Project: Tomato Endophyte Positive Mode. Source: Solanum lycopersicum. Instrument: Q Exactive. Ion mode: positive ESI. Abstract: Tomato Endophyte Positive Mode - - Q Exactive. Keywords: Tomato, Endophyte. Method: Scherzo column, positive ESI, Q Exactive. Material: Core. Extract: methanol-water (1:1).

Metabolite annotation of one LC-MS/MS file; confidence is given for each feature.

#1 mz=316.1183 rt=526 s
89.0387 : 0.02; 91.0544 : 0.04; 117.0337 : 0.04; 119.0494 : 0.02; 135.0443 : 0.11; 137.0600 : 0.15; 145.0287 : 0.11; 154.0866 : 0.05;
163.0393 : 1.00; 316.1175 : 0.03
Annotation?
The ion is C17H18NO5+.
Annotated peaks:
117.0337: C8H5O+ (loss of C9H13NO4)
135.0443: C8H7O2+ (loss of C9H11NO3)
137.0600: C8H9O2+ (loss of C9H9NO3)
145.0287: C9H5O2+ (loss of C8H13NO3)
154.0866: C8H12NO2+ (loss of C9H6O3)
163.0393: C9H7O3+ (loss of C8H11NO2)
316.1175: precursor

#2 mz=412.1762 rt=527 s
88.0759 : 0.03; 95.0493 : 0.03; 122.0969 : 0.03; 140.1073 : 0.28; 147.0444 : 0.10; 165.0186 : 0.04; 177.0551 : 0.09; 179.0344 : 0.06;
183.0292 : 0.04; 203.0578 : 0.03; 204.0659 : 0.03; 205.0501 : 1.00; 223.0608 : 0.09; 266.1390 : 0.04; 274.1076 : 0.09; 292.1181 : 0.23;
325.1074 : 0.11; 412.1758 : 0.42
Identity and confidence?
Tentative composition C23H26NO6+.
Annotated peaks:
140.1073: C8H14NO+
147.0444: C9H7O2+
177.0551: C10H9O3+
179.0344: C9H7O4+
205.0501: C11H9O4+
223.0608: C11H11O5+ (loss of C12H15NO)
266.1390: C14H20NO4+ (loss of C9H6O2)
274.1076: C15H16NO4+ (loss of C8H10O2)
292.1181: C15H18NO5+ (loss of C8H8O)
325.1074: C19H17O5+ (loss of C4H9NO)
412.1758: precursor

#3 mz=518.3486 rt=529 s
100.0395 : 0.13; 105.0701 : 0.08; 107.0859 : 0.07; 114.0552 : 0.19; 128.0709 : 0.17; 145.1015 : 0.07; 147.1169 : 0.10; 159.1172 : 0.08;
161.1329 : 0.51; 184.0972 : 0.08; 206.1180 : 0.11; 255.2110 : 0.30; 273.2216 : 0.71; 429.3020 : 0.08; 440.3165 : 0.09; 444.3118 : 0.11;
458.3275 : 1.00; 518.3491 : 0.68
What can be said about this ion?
The ion is C30H48NO6+. Likely class: Steroids and steroid derivatives.
Annotated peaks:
100.0395: C4H6NO2+
105.0701: C8H9+
107.0859: C8H11+
114.0552: C5H8NO2+
128.0709: C6H10NO2+
145.1015: C11H13+
147.1169: C11H15+
159.1172: C12H15+
161.1329: C12H17+
184.0972: C9H14NO3+
206.1180: C12H16NO2+
255.2110: C19H27+
273.2216: C19H29O+
429.3020: C27H41O4+ (loss of C3H7NO2)
440.3165: C28H42NO3+ (loss of C2H6O3)
444.3118: C27H42NO4+ (loss of C3H6O2)
458.3275: C28H44NO4+ (loss of C2H4O2)
518.3491: precursor
